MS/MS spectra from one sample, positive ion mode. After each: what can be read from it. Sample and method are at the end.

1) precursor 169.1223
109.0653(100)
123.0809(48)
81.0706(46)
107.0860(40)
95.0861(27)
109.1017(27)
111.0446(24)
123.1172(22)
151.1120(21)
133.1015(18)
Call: The ion is C10H17O2+. RT = 11.2 min.
Peak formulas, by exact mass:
  81.0706: C6H9+ (loss of C4H8O2)
  95.0861: C7H11+ (loss of C3H6O2)
  107.0860: C8H11+ (loss of C2H6O2)
  109.0653: C7H9O+ (loss of C3H8O)
  109.1017: C8H13+ (loss of C2H4O2)
  111.0446: C6H7O2+ (loss of C4H10)
  123.0809: C8H11O+ (loss of C2H6O)
  123.1172: C9H15+ (loss of CH2O2)
  133.1015: C10H13+ (loss of 2 H2O)
  151.1120: C10H15O+ (loss of H2O)

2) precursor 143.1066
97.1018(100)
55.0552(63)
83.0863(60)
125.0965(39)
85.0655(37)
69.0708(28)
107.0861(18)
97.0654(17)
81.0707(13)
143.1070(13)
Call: C8H15O2+; most likely C8H14O2 as [M+H]+. No structure assigned. RT = 11.2 min.
Peak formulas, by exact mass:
  55.0552: C4H7+ (loss of C4H8O2)
  69.0708: C5H9+ (loss of C3H6O2)
  81.0707: C6H9+ (loss of C2H6O2)
  83.0863: C6H11+ (loss of C2H4O2)
  85.0655: C5H9O+ (loss of C3H6O)
  97.0654: C6H9O+ (loss of C2H6O)
  97.1018: C7H13+ (loss of CH2O2)
  107.0861: C8H11+ (loss of 2 H2O)
  125.0965: C8H13O+ (loss of H2O)
  143.1070: precursor

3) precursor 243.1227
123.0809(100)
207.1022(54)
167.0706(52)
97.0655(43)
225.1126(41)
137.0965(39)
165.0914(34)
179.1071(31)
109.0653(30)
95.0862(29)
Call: C12H19O5+; most likely C12H18O5 as [M+H]+. No structure assigned. RT = 11.2 min.
Peak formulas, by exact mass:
  95.0862: C7H11+ (loss of C5H8O5)
  97.0655: C6H9O+ (loss of C6H10O4)
  109.0653: C7H9O+ (loss of C5H10O4)
  123.0809: C8H11O+ (loss of C4H8O4)
  137.0965: C9H13O+ (loss of C3H6O4)
  165.0914: C10H13O2+ (loss of C2H6O3)
  167.0706: C9H11O3+ (loss of C3H8O2)
  179.1071: C11H15O2+ (loss of CH2O2 + H2O)
  207.1022: C12H15O3+ (loss of 2 H2O)
  225.1126: C12H17O4+ (loss of H2O)

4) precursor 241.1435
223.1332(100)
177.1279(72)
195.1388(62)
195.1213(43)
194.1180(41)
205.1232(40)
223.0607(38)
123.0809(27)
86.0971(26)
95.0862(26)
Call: Formula only (level 4): C13H20O4, [M+H]+. RT = 11.2 min.
Peak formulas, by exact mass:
  95.0862: C7H11+ (loss of C6H10O4)
  123.0809: C8H11O+ (loss of C5H10O3)
  177.1279: C12H17O+ (loss of CH2O2 + H2O)
  195.1388: C12H19O2+ (loss of CH2O2)
  205.1232: C13H17O2+ (loss of 2 H2O)
  223.1332: C13H19O3+ (loss of H2O)

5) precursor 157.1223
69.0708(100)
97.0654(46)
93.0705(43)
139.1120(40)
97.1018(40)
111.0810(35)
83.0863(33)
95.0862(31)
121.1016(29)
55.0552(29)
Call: C9H17O2+; most likely C9H16O2 as [M+H]+. No structure assigned. Class: Lactones. RT = 11.2 min.
Peak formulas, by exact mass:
  55.0552: C4H7+ (loss of C5H10O2)
  69.0708: C5H9+ (loss of C4H8O2)
  83.0863: C6H11+ (loss of C3H6O2)
  93.0705: C7H9+ (loss of C2H8O2)
  95.0862: C7H11+ (loss of C2H6O2)
  97.0654: C6H9O+ (loss of C3H8O)
  97.1018: C7H13+ (loss of C2H4O2)
  111.0810: C7H11O+ (loss of C2H6O)
  121.1016: C9H13+ (loss of 2 H2O)
  139.1120: C9H15O+ (loss of H2O)
Candidates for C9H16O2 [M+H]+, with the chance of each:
  Hept-trans-2-en-1-yl acetate, CCCCC=CCOC(C)=O (0.04)
  hex-2-en-1-yl propanoate, CCCC=CCOC(=O)CC (0.04)
  Delta-nonalactone, CCCCC1CCCC(=O)O1 (0.04)
  Allyl hexanoate, C=CCOC(=O)CCCCC (0.03)
  not listed (0.85)

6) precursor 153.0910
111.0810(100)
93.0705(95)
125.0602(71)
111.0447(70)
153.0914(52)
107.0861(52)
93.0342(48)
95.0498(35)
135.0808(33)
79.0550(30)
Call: The ion is C9H13O2+. RT = 11.3 min.
Peak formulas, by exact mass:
  79.0550: C6H7+ (loss of C3H6O2)
  93.0342: C6H5O+ (loss of C3H8O)
  93.0705: C7H9+ (loss of C2H4O2)
  95.0498: C6H7O+ (loss of C3H6O)
  107.0861: C8H11+ (loss of CH2O2)
  111.0447: C6H7O2+ (loss of C3H6)
  111.0810: C7H11O+ (loss of C2H2O)
  125.0602: C7H9O2+ (loss of C2H4)
  135.0808: C9H11O+ (loss of H2O)
  153.0914: precursor

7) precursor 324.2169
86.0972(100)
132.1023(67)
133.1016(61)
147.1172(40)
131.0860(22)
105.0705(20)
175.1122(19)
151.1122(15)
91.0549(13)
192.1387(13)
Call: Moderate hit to JA-L-Ile, CCC=CCC1C(=O)CCC1CC(=O)NC(C(=O)O)C(C)CC; C18H29NO4 as [M+H]+. The formula is firmer than the structure. Compound class: Carboxylic acids and derivatives. RT = 11.3 min.
Peak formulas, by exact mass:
  86.0972: C5H12N+
  91.0549: C7H7+
  105.0705: C8H9+
  131.0860: C10H11+ (loss of C8H19NO4)
  132.1023: C6H14NO2+ (loss of C12H16O2)
  133.1016: C10H13+ (loss of C8H17NO4)
  147.1172: C11H15+ (loss of C7H15NO4)
  151.1122: C10H15O+ (loss of C8H15NO3)
  175.1122: C12H15O+ (loss of C6H15NO3)

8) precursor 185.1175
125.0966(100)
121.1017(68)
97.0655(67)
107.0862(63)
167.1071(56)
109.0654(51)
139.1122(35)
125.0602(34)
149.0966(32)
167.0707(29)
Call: C10H17O3+; most likely C10H16O3 as [M+H]+. No structure assigned. RT = 11.3 min.
Peak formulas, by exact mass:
  97.0655: C6H9O+ (loss of C4H8O2)
  107.0862: C8H11+ (loss of C2H6O3)
  109.0654: C7H9O+ (loss of C3H8O2)
  121.1017: C9H13+ (loss of CH2O2 + H2O)
  125.0602: C7H9O2+ (loss of C3H8O)
  125.0966: C8H13O+ (loss of C2H4O2)
  139.1122: C9H15O+ (loss of CH2O2)
  149.0966: C10H13O+ (loss of 2 H2O)
  167.1071: C10H15O2+ (loss of H2O)

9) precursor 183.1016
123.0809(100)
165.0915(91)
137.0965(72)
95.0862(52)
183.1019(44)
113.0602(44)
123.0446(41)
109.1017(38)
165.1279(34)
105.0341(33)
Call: The ion is C10H15O3+. RT = 11.3 min.
Peak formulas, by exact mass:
  95.0862: C7H11+ (loss of C3H4O3)
  105.0341: C7H5O+ (loss of C3H10O2)
  109.1017: C8H13+ (loss of C2H2O3)
  113.0602: C6H9O2+ (loss of C4H6O)
  123.0446: C7H7O2+ (loss of C3H8O)
  123.0809: C8H11O+ (loss of C2H4O2)
  137.0965: C9H13O+ (loss of CH2O2)
  165.0915: C10H13O2+ (loss of H2O)
  183.1019: precursor

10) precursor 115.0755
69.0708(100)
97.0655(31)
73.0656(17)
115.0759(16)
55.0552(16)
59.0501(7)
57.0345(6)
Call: The ion is C6H11O2+. Class: Lactones. RT = 11.3 min.
Peak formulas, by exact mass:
  55.0552: C4H7+ (loss of C2H4O2)
  57.0345: C3H5O+ (loss of C3H6O)
  59.0501: C3H7O+ (loss of C3H4O)
  69.0708: C5H9+ (loss of CH2O2)
  73.0656: C4H9O+ (loss of C2H2O)
  97.0655: C6H9O+ (loss of H2O)
  115.0759: precursor

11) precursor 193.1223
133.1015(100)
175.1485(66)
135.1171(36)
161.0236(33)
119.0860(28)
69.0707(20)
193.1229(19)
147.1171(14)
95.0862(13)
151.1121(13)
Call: The ion is C12H17O2+. RT = 11.3 min.
Peak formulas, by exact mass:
  69.0707: C5H9+ (loss of C7H8O2)
  95.0862: C7H11+ (loss of C5H6O2)
  119.0860: C9H11+ (loss of C3H6O2)
  133.1015: C10H13+ (loss of C2H4O2)
  135.1171: C10H15+ (loss of C2H2O2)
  147.1171: C11H15+ (loss of CH2O2)
  151.1121: C10H15O+ (loss of C2H2O)
  193.1229: precursor

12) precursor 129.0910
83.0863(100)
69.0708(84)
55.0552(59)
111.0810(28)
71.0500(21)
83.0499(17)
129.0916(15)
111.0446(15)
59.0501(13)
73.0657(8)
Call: C7H13O2+; most likely C7H12O2 as [M+H]+. No structure assigned. RT = 11.3 min.
Peak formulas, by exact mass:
  55.0552: C4H7+ (loss of C3H6O2)
  59.0501: C3H7O+ (loss of C4H6O)
  69.0708: C5H9+ (loss of C2H4O2)
  71.0500: C4H7O+ (loss of C3H6O)
  73.0657: C4H9O+ (loss of C3H4O)
  83.0499: C5H7O+ (loss of C2H6O)
  83.0863: C6H11+ (loss of CH2O2)
  111.0810: C7H11O+ (loss of H2O)
  129.0916: precursor

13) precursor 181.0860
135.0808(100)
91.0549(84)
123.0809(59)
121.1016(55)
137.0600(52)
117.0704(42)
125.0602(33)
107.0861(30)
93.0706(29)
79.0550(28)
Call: The ion is C10H13O3+. RT = 11.3 min.
Peak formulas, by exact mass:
  79.0550: C6H7+ (loss of C4H6O3)
  91.0549: C7H7+ (loss of C3H6O3)
  93.0706: C7H9+ (loss of C3H4O3)
  107.0861: C8H11+ (loss of C2H2O3)
  117.0704: C9H9+ (loss of CH2O2 + H2O)
  123.0809: C8H11O+ (loss of C2H2O2)
  125.0602: C7H9O2+ (loss of C3H4O)
  135.0808: C9H11O+ (loss of CH2O2)
  137.0600: C8H9O2+ (loss of C2H4O)

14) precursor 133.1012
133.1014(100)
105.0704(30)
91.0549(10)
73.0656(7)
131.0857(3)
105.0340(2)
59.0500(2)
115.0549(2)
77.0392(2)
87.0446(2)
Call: The ion is C10H13+. RT = 11.3 min.
Peak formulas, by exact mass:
  77.0392: C6H5+ (loss of C4H8)
  91.0549: C7H7+ (loss of C3H6)
  105.0704: C8H9+ (loss of C2H4)
  133.1014: precursor

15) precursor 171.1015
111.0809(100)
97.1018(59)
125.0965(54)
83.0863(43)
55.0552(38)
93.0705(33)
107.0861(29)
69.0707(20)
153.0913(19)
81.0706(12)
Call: The ion is C9H15O3+. RT = 11.3 min.
Peak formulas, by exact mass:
  55.0552: C4H7+ (loss of C5H8O3)
  69.0707: C5H9+ (loss of C4H6O3)
  81.0706: C6H9+ (loss of C3H6O3)
  83.0863: C6H11+ (loss of C3H4O3)
  93.0705: C7H9+ (loss of C2H6O3)
  97.1018: C7H13+ (loss of C2H2O3)
  107.0861: C8H11+ (loss of CH2O2 + H2O)
  111.0809: C7H11O+ (loss of C2H4O2)
  125.0965: C8H13O+ (loss of CH2O2)
  153.0913: C9H13O2+ (loss of H2O)

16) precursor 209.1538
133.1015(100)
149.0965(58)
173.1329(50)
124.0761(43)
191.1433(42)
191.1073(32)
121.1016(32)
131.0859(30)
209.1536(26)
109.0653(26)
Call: The ion is C13H21O2+. RT = 11.3 min.
Peak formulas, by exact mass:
  109.0653: C7H9O+ (loss of C6H12O)
  121.1016: C9H13+ (loss of C4H8O2)
  131.0859: C10H11+ (loss of C3H10O2)
  133.1015: C10H13+ (loss of C3H8O2)
  149.0965: C10H13O+ (loss of C3H8O)
  173.1329: C13H17+ (loss of 2 H2O)
  191.1433: C13H19O+ (loss of H2O)
  209.1536: precursor

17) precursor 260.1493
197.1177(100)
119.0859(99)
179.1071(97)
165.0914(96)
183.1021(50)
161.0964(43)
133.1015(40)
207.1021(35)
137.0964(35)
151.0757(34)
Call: The ion is C12H22NO5+. RT = 11.3 min.
Peak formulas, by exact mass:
  119.0859: C9H11+ (loss of C3H11NO5)
  133.1015: C10H13+ (loss of C2H9NO5)
  137.0964: C9H13O+ (loss of C3H9NO4)
  151.0757: C9H11O2+ (loss of C3H11NO3)
  161.0964: C11H13O+ (loss of CH9NO4)
  165.0914: C10H13O2+ (loss of C2H9NO3)
  179.1071: C11H15O2+ (loss of CH7NO3)
  183.1021: C10H15O3+ (loss of C2H7NO2)
  197.1177: C11H17O3+ (loss of CH5NO2)
  207.1021: C12H15O3+ (loss of 2 H2O + NH3)

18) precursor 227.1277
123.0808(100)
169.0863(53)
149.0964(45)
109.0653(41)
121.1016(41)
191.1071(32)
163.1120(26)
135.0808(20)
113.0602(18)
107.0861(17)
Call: The ion is C12H19O4+. Possibly formed in the source. RT = 11.4 min.
Peak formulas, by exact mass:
  107.0861: C8H11+ (loss of C4H8O4)
  109.0653: C7H9O+ (loss of C5H10O3)
  113.0602: C6H9O2+ (loss of C6H10O2)
  121.1016: C9H13+ (loss of C3H6O4)
  123.0808: C8H11O+ (loss of C4H8O3)
  135.0808: C9H11O+ (loss of C3H8O3)
  149.0964: C10H13O+ (loss of C2H6O3)
  163.1120: C11H15O+ (loss of CH2O2 + H2O)
  169.0863: C9H13O3+ (loss of C3H6O)
  191.1071: C12H15O2+ (loss of 2 H2O)

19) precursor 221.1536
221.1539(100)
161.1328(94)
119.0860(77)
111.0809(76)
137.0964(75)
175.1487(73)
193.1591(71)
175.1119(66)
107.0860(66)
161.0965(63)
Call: The ion is C14H21O2+. RT = 11.4 min.
Peak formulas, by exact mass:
  107.0860: C8H11+ (loss of C6H10O2)
  111.0809: C7H11O+ (loss of C7H10O)
  119.0860: C9H11+ (loss of C5H10O2)
  137.0964: C9H13O+ (loss of C5H8O)
  161.0965: C11H13O+ (loss of C3H8O)
  161.1328: C12H17+ (loss of C2H4O2)
  175.1119: C12H15O+ (loss of C2H6O)
  175.1487: C13H19+ (loss of CH2O2)
  193.1591: C13H21O+ (loss of CO)
  221.1539: precursor

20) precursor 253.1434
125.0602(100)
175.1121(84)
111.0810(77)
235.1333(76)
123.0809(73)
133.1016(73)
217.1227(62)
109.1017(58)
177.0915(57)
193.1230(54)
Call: The ion is C14H21O4+. RT = 11.4 min.
Peak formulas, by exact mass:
  109.1017: C8H13+ (loss of C6H8O4)
  111.0810: C7H11O+ (loss of C7H10O3)
  123.0809: C8H11O+ (loss of C6H10O3)
  125.0602: C7H9O2+ (loss of C7H12O2)
  133.1016: C10H13+ (loss of C4H8O4)
  175.1121: C12H15O+ (loss of C2H6O3)
  177.0915: C11H13O2+ (loss of C3H8O2)
  193.1230: C12H17O2+ (loss of C2H4O2)
  217.1227: C14H17O2+ (loss of 2 H2O)
  235.1333: C14H19O3+ (loss of H2O)

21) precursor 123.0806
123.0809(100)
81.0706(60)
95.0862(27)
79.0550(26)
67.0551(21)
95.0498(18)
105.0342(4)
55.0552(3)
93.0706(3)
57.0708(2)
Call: The ion is C8H11O+. RT = 11.4 min.
Peak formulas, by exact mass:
  55.0552: C4H7+ (loss of C4H4O)
  57.0708: C4H9+ (loss of C4H2O)
  67.0551: C5H7+ (loss of C3H4O)
  79.0550: C6H7+ (loss of C2H4O)
  81.0706: C6H9+ (loss of C2H2O)
  93.0706: C7H9+ (loss of CH2O)
  95.0498: C6H7O+ (loss of C2H4)
  95.0862: C7H11+ (loss of CO)
  123.0809: precursor

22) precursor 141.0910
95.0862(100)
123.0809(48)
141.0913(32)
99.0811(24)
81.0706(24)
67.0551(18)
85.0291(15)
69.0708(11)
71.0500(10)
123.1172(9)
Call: The ion is C8H13O2+. RT = 11.4 min.
Peak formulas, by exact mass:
  67.0551: C5H7+ (loss of C3H6O2)
  69.0708: C5H9+ (loss of C3H4O2)
  71.0500: C4H7O+ (loss of C4H6O)
  81.0706: C6H9+ (loss of C2H4O2)
  85.0291: C4H5O2+ (loss of C4H8)
  95.0862: C7H11+ (loss of CH2O2)
  99.0811: C6H11O+ (loss of C2H2O)
  123.0809: C8H11O+ (loss of H2O)
  141.0913: precursor

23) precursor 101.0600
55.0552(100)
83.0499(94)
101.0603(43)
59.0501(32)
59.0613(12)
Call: The ion is C5H9O2+. Class: Lactones. Possibly formed in the source. RT = 11.5 min.
Peak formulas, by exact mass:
  55.0552: C4H7+ (loss of CH2O2)
  59.0501: C3H7O+ (loss of C2H2O)
  83.0499: C5H7O+ (loss of H2O)
  101.0603: precursor

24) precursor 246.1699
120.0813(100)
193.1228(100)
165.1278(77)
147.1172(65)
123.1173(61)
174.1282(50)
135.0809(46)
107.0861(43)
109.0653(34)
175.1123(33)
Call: The ion is C12H24NO4+. RT = 11.5 min.
Peak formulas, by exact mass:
  107.0861: C8H11+ (loss of C4H13NO4)
  109.0653: C7H9O+ (loss of C5H15NO3)
  123.1173: C9H15+ (loss of C3H9NO4)
  135.0809: C9H11O+ (loss of C3H13NO3)
  147.1172: C11H15+ (loss of CH9NO4)
  165.1278: C11H17O+ (loss of CH7NO3)
  174.1282: C12H16N+ (loss of H8O4)
  175.1123: C12H15O+ (loss of H9NO3)
  193.1228: C12H17O2+ (loss of 2 H2O + NH3)

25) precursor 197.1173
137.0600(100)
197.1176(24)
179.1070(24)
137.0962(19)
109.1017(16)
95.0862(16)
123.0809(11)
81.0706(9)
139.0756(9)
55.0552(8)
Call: The ion is C11H17O3+. RT = 11.5 min.
Peak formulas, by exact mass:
  55.0552: C4H7+ (loss of C7H10O3)
  81.0706: C6H9+ (loss of C5H8O3)
  95.0862: C7H11+ (loss of C4H6O3)
  109.1017: C8H13+ (loss of C3H4O3)
  123.0809: C8H11O+ (loss of C3H6O2)
  137.0600: C8H9O2+ (loss of C3H8O)
  137.0962: C9H13O+ (loss of C2H4O2)
  139.0756: C8H11O2+ (loss of C3H6O)
  179.1070: C11H15O2+ (loss of H2O)
  197.1176: precursor

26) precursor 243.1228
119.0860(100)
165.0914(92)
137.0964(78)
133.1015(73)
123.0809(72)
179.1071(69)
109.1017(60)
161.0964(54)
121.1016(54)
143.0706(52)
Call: C12H19O5+; most likely C12H18O5 as [M+H]+. No structure assigned. RT = 11.5 min.
Peak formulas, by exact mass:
  109.1017: C8H13+ (loss of C4H6O5)
  119.0860: C9H11+ (loss of C3H8O5)
  121.1016: C9H13+ (loss of C3H6O5)
  123.0809: C8H11O+ (loss of C4H8O4)
  133.1015: C10H13+ (loss of C2H6O5)
  137.0964: C9H13O+ (loss of C3H6O4)
  143.0706: C7H11O3+ (loss of C5H8O2)
  161.0964: C11H13O+ (loss of CH6O4)
  165.0914: C10H13O2+ (loss of C2H6O3)
  179.1071: C11H15O2+ (loss of CH2O2 + H2O)

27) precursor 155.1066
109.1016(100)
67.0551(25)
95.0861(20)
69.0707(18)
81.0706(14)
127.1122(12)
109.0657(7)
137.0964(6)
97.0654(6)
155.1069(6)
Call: The ion is C9H15O2+. RT = 11.5 min.
Peak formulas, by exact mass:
  67.0551: C5H7+ (loss of C4H8O2)
  69.0707: C5H9+ (loss of C4H6O2)
  81.0706: C6H9+ (loss of C3H6O2)
  95.0861: C7H11+ (loss of C2H4O2)
  97.0654: C6H9O+ (loss of C3H6O)
  109.0657: C7H9O+ (loss of C2H6O)
  109.1016: C8H13+ (loss of CH2O2)
  127.1122: C8H15O+ (loss of CO)
  137.0964: C9H13O+ (loss of H2O)
  155.1069: precursor

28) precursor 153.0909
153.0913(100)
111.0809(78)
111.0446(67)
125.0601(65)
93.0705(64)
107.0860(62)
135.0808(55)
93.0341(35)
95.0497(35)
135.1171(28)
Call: The ion is C9H13O2+. RT = 11.5 min.
Peak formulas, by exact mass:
  93.0341: C6H5O+ (loss of C3H8O)
  93.0705: C7H9+ (loss of C2H4O2)
  95.0497: C6H7O+ (loss of C3H6O)
  107.0860: C8H11+ (loss of CH2O2)
  111.0446: C6H7O2+ (loss of C3H6)
  111.0809: C7H11O+ (loss of C2H2O)
  125.0601: C7H9O2+ (loss of C2H4)
  135.0808: C9H11O+ (loss of H2O)
  153.0913: precursor

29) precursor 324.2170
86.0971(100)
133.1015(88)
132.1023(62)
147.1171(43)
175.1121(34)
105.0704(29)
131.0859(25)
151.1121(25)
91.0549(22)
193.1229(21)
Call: C18H29NO4, [M+H]+: JA-L-Ile or an isomer (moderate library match). CCC=CCC1C(=O)CCC1CC(=O)NC(C(=O)O)C(C)CC. (Carboxylic acids and derivatives). RT = 11.5 min.
Peak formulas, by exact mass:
  86.0971: C5H12N+
  91.0549: C7H7+
  105.0704: C8H9+
  131.0859: C10H11+ (loss of C8H19NO4)
  132.1023: C6H14NO2+ (loss of C12H16O2)
  133.1015: C10H13+ (loss of C8H17NO4)
  147.1171: C11H15+ (loss of C7H15NO4)
  151.1121: C10H15O+ (loss of C8H15NO3)
  175.1121: C12H15O+ (loss of C6H15NO3)
  193.1229: C12H17O2+ (loss of C6H13NO2)

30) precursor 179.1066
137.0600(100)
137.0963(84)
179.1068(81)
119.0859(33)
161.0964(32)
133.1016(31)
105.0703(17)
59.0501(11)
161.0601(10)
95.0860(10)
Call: The ion is C11H15O2+. RT = 11.5 min.
Peak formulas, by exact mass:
  59.0501: C3H7O+ (loss of C8H8O)
  95.0860: C7H11+ (loss of C4H4O2)
  105.0703: C8H9+ (loss of C3H6O2)
  119.0859: C9H11+ (loss of C2H4O2)
  133.1016: C10H13+ (loss of CH2O2)
  137.0600: C8H9O2+ (loss of C3H6)
  137.0963: C9H13O+ (loss of C2H2O)
  161.0964: C11H13O+ (loss of H2O)
  179.1068: precursor

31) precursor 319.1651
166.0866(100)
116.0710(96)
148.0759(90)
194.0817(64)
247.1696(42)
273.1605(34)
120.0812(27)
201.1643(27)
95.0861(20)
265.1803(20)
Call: Best ion formula, uncertain: C17H23N2O4+. Class: Carboxylic acids and derivatives. RT = 11.5 min.
Peak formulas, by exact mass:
  95.0861: C7H11+
  116.0710: C5H10NO2+
  120.0812: C8H10N+ (loss of C9H13NO4)
  148.0759: C9H10NO+ (loss of C8H13NO3)
  166.0866: C9H12NO2+ (loss of C8H11NO2)
  194.0817: C10H12NO3+ (loss of C7H11NO)
  201.1643: C15H21+ (loss of C2H2N2O4)
  247.1696: C16H23O2+ (loss of CN2O2)
  273.1605: C16H21N2O2+ (loss of CH2O2)

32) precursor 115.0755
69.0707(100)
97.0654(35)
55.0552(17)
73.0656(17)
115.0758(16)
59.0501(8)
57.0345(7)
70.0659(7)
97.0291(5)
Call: The ion is C6H11O2+. Class: Lactones. RT = 11.5 min.
Peak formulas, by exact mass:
  55.0552: C4H7+ (loss of C2H4O2)
  57.0345: C3H5O+ (loss of C3H6O)
  59.0501: C3H7O+ (loss of C3H4O)
  69.0707: C5H9+ (loss of CH2O2)
  73.0656: C4H9O+ (loss of C2H2O)
  97.0654: C6H9O+ (loss of H2O)
  115.0758: precursor

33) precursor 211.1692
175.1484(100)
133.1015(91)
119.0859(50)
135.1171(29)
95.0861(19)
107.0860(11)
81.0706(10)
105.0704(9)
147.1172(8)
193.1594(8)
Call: C13H23O2+; most likely C13H22O2 as [M+H]+. No structure assigned. RT = 11.6 min.
Peak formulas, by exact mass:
  81.0706: C6H9+ (loss of C7H14O2)
  95.0861: C7H11+ (loss of C6H12O2)
  105.0704: C8H9+ (loss of C5H14O2)
  107.0860: C8H11+ (loss of C5H12O2)
  133.1015: C10H13+ (loss of C3H10O2)
  135.1171: C10H15+ (loss of C3H8O2)
  147.1172: C11H15+ (loss of C2H8O2)
  175.1484: C13H19+ (loss of 2 H2O)
  193.1594: C13H21O+ (loss of H2O)

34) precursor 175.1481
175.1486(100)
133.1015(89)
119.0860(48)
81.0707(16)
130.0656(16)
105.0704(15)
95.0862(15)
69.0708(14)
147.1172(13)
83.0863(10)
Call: The ion is C13H19+. RT = 11.6 min.
Peak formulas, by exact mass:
  69.0708: C5H9+ (loss of C8H10)
  81.0707: C6H9+ (loss of C7H10)
  83.0863: C6H11+ (loss of C7H8)
  95.0862: C7H11+ (loss of C6H8)
  105.0704: C8H9+ (loss of C5H10)
  119.0860: C9H11+ (loss of C4H8)
  133.1015: C10H13+ (loss of C3H6)
  147.1172: C11H15+ (loss of C2H4)
  175.1486: precursor

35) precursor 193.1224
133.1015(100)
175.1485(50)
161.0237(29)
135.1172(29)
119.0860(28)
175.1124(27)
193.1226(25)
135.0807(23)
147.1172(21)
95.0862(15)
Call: The ion is C12H17O2+. RT = 11.6 min.
Peak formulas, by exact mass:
  95.0862: C7H11+ (loss of C5H6O2)
  119.0860: C9H11+ (loss of C3H6O2)
  133.1015: C10H13+ (loss of C2H4O2)
  135.0807: C9H11O+ (loss of C3H6O)
  135.1172: C10H15+ (loss of C2H2O2)
  147.1172: C11H15+ (loss of CH2O2)
  175.1124: C12H15O+ (loss of H2O)
  193.1226: precursor
Candidates, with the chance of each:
  Jasmonic acid, CCC=CCC1C(=O)CCC1CC(=O)O as [M+H-H2O]+ (0.08)
  CC(C)=CC12C(=O)CC1CCC2C=O as [M+H]+ (0.03)
  not listed (0.89)

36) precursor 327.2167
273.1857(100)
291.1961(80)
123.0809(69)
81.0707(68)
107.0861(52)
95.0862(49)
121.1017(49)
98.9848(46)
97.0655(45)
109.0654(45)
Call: The ion is C18H31O5+. RT = 11.6 min.
Peak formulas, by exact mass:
  81.0707: C6H9+
  95.0862: C7H11+
  97.0655: C6H9O+
  107.0861: C8H11+
  109.0654: C7H9O+
  121.1017: C9H13+
  123.0809: C8H11O+
  273.1857: C18H25O2+ (loss of 3 H2O)
  291.1961: C18H27O3+ (loss of 2 H2O)

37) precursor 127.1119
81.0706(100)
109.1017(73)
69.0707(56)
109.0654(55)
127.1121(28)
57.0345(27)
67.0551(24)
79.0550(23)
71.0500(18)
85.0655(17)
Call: C8H15O+; most likely C8H14O as [M+H]+. No structure assigned. RT = 11.6 min.
Peak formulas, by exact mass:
  57.0345: C3H5O+ (loss of C5H10)
  67.0551: C5H7+ (loss of C3H8O)
  69.0707: C5H9+ (loss of C3H6O)
  71.0500: C4H7O+ (loss of C4H8)
  79.0550: C6H7+ (loss of C2H8O)
  81.0706: C6H9+ (loss of C2H6O)
  85.0655: C5H9O+ (loss of C3H6)
  109.1017: C8H13+ (loss of H2O)
  127.1121: precursor

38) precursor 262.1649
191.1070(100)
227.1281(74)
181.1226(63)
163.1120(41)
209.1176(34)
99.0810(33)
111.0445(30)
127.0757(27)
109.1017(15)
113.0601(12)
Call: C12H24NO5+; most likely C12H20O5 as [M+NH4]+. No structure assigned. RT = 11.6 min.
Peak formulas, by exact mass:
  99.0810: C6H11O+ (loss of C6H13NO4)
  109.1017: C8H13+ (loss of C4H11NO5)
  111.0445: C6H7O2+ (loss of C6H17NO3)
  113.0601: C6H9O2+ (loss of C6H15NO3)
  127.0757: C7H11O2+ (loss of C5H13NO3)
  163.1120: C11H15O+ (loss of CH9NO4)
  181.1226: C11H17O2+ (loss of CH7NO3)
  191.1070: C12H15O2+ (loss of H9NO3)
  209.1176: C12H17O3+ (loss of 2 H2O + NH3)
  227.1281: C12H19O4+ (loss of H2O + NH3)
Candidates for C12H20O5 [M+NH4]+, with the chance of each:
  4-Oxododecanedioic acid, O=C(O)CCCCCCCC(=O)CCC(=O)O (0.30)
  6-Oxododecanedioic acid, O=C(O)CCCCCC(=O)CCCCC(=O)O (0.04)
  not listed (0.66)

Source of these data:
Organism or sample type: Mus musculus
Acquired on: Q-Exactive
Study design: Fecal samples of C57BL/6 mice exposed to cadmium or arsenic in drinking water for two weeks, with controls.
Sample: time: 2 weeks exposure; material: feces; strain: C57BL/6; method: nanoLC Q-Exactive positive DDA; medium: drinking water
Data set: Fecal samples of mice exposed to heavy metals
